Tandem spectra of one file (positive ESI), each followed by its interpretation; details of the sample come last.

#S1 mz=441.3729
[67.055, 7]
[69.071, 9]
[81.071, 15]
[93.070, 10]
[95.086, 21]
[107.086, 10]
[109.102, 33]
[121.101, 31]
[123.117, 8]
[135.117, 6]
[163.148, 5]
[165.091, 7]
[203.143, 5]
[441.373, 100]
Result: Likely formula C30H48O2 ([M+H]+, ion C30H49O2+). Confidence 0.82. Collision energy 27.5.
Assigned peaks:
  m/z 67.055 C5H7+
  m/z 69.071 C5H9+
  m/z 81.071 C6H9+
  m/z 93.070 C7H9+
  m/z 95.086 C7H11+
  m/z 107.086 C8H11+
  m/z 109.102 C8H13+
  m/z 121.101 C9H13+
  m/z 123.117 C9H15+
  m/z 135.117 C10H15+
  m/z 163.148 C12H19+
  m/z 165.091 C10H13O2+
  m/z 203.143 C14H19O+
  m/z 441.373 C30H49O2+ (precursor)
Chance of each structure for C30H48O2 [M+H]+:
  allobetulone, CC1(C)CCC23CCC4(C)C(CCC5C6(C)CCC(=O)C(C)(C)C6CCC54C)C2C1OC3 (0.08)
  Canophyllal, CC1C(=O)CCC2C1(C)CCC1C2(C)CCC2(C)C3CC(C)(C)CCC3(C=O)CCC12C (0.06)
  other (0.86)

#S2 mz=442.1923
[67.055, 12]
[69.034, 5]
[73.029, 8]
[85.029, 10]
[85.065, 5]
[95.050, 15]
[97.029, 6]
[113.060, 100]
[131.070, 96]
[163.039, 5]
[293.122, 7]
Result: Likely formula C17H28O12 ([M+NH4]+, ion C17H32NO12+). Confidence 0.93. Collision energy 27.5.
Assigned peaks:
  m/z 67.055 C5H7+
  m/z 69.034 C4H5O+
  m/z 73.029 C3H5O2+
  m/z 85.029 C4H5O2+
  m/z 85.065 C5H9O+
  m/z 95.050 C6H7O+
  m/z 97.029 C5H5O2+
  m/z 113.060 C6H9O2+
  m/z 131.070 C6H11O3+
  m/z 163.039 C9H7O3+

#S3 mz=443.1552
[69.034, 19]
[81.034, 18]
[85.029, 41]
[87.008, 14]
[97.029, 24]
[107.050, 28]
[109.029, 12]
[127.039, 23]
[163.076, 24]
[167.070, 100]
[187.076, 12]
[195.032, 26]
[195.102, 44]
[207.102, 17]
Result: Likely formula C20H26O11 ([M+H]+, ion C20H27O11+). Confidence 0.94. Collision energy 27.5.
Assigned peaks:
  m/z 69.034 C4H5O+
  m/z 81.034 C5H5O+
  m/z 85.029 C4H5O2+
  m/z 87.008 C3H3O3+
  m/z 97.029 C5H5O2+
  m/z 107.050 C7H7O+
  m/z 109.029 C6H5O2+
  m/z 127.039 C6H7O3+
  m/z 163.076 C10H11O2+
  m/z 167.070 C9H11O3+
  m/z 187.076 C12H11O2+
  m/z 195.102 C11H15O3+
  m/z 207.102 C12H15O3+

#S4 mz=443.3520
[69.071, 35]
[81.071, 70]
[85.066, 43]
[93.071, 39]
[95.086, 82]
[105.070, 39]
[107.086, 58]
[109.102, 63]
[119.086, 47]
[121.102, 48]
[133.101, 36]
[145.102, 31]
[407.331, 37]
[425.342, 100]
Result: Composition C29H47O3+; not identified further. Confidence 1.00. Collision energy 27.5.
Assigned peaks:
  m/z 69.071 C5H9+
  m/z 81.071 C6H9+
  m/z 85.066 C5H9O+
  m/z 93.071 C7H9+
  m/z 95.086 C7H11+
  m/z 105.070 C8H9+
  m/z 107.086 C8H11+
  m/z 109.102 C8H13+
  m/z 119.086 C9H11+
  m/z 121.102 C9H13+
  m/z 133.101 C10H13+
  m/z 145.102 C11H13+
  m/z 407.331 C29H43O+ loss of 2 H2O
  m/z 425.342 C29H45O2+ loss of H2O

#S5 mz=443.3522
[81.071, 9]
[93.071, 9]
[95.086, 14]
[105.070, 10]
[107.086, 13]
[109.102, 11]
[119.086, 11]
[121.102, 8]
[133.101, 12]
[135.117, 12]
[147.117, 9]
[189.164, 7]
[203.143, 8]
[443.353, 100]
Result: Level 3: related to the [M+H-H2O]+ ion of Panaxatriol, CC1(C)CCCC(C)(C2CCC3(C)C2C(O)CC2C4(C)CCC(O)C(C)(C)C4C(O)CC23C)O1, with -CH4 (-16.0313 Da). That gives C29H47O3+. The link is tentative. Collision energy 27.5.
Assigned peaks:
  m/z 81.071 C6H9+
  m/z 93.071 C7H9+
  m/z 95.086 C7H11+
  m/z 105.070 C8H9+
  m/z 107.086 C8H11+
  m/z 109.102 C8H13+
  m/z 119.086 C9H11+
  m/z 121.102 C9H13+
  m/z 133.101 C10H13+
  m/z 135.117 C10H15+
  m/z 147.117 C11H15+
  m/z 189.164 C14H21+
  m/z 443.353 C29H47O3+ (precursor)

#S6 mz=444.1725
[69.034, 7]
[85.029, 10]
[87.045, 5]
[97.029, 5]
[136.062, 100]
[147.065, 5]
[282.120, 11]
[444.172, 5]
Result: Likely formula C17H25N5O9 ([M+H]+, ion C17H26N5O9+). Confidence 0.96. Collision energy 27.5.
Assigned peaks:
  m/z 69.034 C4H5O+
  m/z 85.029 C4H5O2+
  m/z 87.045 C4H7O2+
  m/z 97.029 C5H5O2+
  m/z 136.062 C5H6N5+
  m/z 147.065 C6H11O4+
  m/z 444.172 C17H26N5O9+ (precursor)
Chance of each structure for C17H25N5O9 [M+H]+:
  COC1C(OC2OC(CO)C(O)C(O)C2O)C(CO)OC1n1cnc2c(N)ncnc21 (in silico) (0.05)
  COC1C(CO)OC(n2cnc3c(N)ncnc32)C1OC1OC(CO)C(O)C(O)C1O (in silico) (0.05)
  other (0.90)

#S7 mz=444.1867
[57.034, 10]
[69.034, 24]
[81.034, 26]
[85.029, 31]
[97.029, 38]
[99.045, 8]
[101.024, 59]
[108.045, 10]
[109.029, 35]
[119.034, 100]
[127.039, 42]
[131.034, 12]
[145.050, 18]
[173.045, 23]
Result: Likely formula C20H26O10 ([M+NH4]+, ion C20H30NO10+). Confidence 1.00. Collision energy 27.5.
Assigned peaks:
  m/z 57.034 C3H5O+
  m/z 69.034 C4H5O+
  m/z 81.034 C5H5O+
  m/z 85.029 C4H5O2+
  m/z 97.029 C5H5O2+
  m/z 99.045 C5H7O2+
  m/z 101.024 C4H5O3+
  m/z 109.029 C6H5O2+
  m/z 119.034 C4H7O4+
  m/z 127.039 C6H7O3+
  m/z 131.034 C5H7O4+
  m/z 145.050 C6H9O4+
  m/z 173.045 C7H9O5+

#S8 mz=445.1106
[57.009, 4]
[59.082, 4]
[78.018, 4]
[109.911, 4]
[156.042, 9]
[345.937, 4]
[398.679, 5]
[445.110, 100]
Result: No annotation. Collision energy 27.5.

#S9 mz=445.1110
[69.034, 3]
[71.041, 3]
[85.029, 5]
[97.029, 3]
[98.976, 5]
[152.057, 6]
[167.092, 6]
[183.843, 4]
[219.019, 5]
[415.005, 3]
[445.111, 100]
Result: Unassigned. Collision energy 27.5.

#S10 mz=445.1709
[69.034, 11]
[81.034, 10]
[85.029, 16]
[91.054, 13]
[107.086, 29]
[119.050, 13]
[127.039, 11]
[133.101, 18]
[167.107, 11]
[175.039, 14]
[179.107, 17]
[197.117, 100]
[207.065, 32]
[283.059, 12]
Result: Likely formula C20H28O11 ([M+H]+, ion C20H29O11+). Confidence 0.95. Collision energy 27.5.
Assigned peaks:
  m/z 69.034 C4H5O+
  m/z 81.034 C5H5O+
  m/z 85.029 C4H5O2+
  m/z 91.054 C7H7+
  m/z 107.086 C8H11+
  m/z 119.050 C8H7O+
  m/z 127.039 C6H7O3+
  m/z 133.101 C10H13+
  m/z 167.107 C10H15O2+
  m/z 175.039 C10H7O3+
  m/z 179.107 C11H15O2+
  m/z 197.117 C11H17O3+
  m/z 207.065 C11H11O4+
Chance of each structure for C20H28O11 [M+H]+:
  CC1(C)CC(OC2OC(COC(=O)CC(=O)O)C(O)C(O)C2O)CC2(C)OC(=O)C=C12 (in silico) (0.11)
  other (0.89)

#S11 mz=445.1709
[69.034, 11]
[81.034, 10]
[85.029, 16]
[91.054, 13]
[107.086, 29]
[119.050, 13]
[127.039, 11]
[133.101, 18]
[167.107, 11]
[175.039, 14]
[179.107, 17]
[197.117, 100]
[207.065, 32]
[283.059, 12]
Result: Likely formula C20H28O11 ([M+H]+, ion C20H29O11+). Confidence 0.95. Collision energy 27.5.
Assigned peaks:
  m/z 69.034 C4H5O+
  m/z 81.034 C5H5O+
  m/z 85.029 C4H5O2+
  m/z 91.054 C7H7+
  m/z 107.086 C8H11+
  m/z 119.050 C8H7O+
  m/z 127.039 C6H7O3+
  m/z 133.101 C10H13+
  m/z 167.107 C10H15O2+
  m/z 175.039 C10H7O3+
  m/z 179.107 C11H15O2+
  m/z 197.117 C11H17O3+
  m/z 207.065 C11H11O4+
Chance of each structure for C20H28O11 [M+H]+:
  CC1(C)CC(OC2OC(COC(=O)CC(=O)O)C(O)C(O)C2O)CC2(C)OC(=O)C=C12 (in silico) (0.11)
  other (0.89)

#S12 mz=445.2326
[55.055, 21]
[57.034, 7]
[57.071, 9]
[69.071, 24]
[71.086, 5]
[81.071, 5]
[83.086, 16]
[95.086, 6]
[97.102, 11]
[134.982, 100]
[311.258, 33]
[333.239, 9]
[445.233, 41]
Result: Likely formula C20H39O7P ([M+Na]+, ion C20H39NaO7P+). Confidence 0.93. Collision energy 27.5.
Assigned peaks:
  m/z 55.055 C4H7+
  m/z 57.034 C3H5O+
  m/z 57.071 C4H9+
  m/z 69.071 C5H9+
  m/z 71.086 C5H11+
  m/z 81.071 C6H9+
  m/z 83.086 C6H11+
  m/z 95.086 C7H11+
  m/z 97.102 C7H13+
  m/z 134.982 CH5NaO4P+
  m/z 311.258 C19H35O3+
  m/z 445.233 C20H39NaO7P+ (precursor)
Chance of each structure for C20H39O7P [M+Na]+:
  CCCCCCC=CCCCCCCCC(=O)OCC(O)COP(=O)(O)OC (in silico) (0.17)
  other (0.83)

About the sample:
Study organism: Phyllostachys edulis
Instrument: Q Exactive
Study: Reference metabolome of Phyllostachys edulis, several tissues, redundant spectra removed
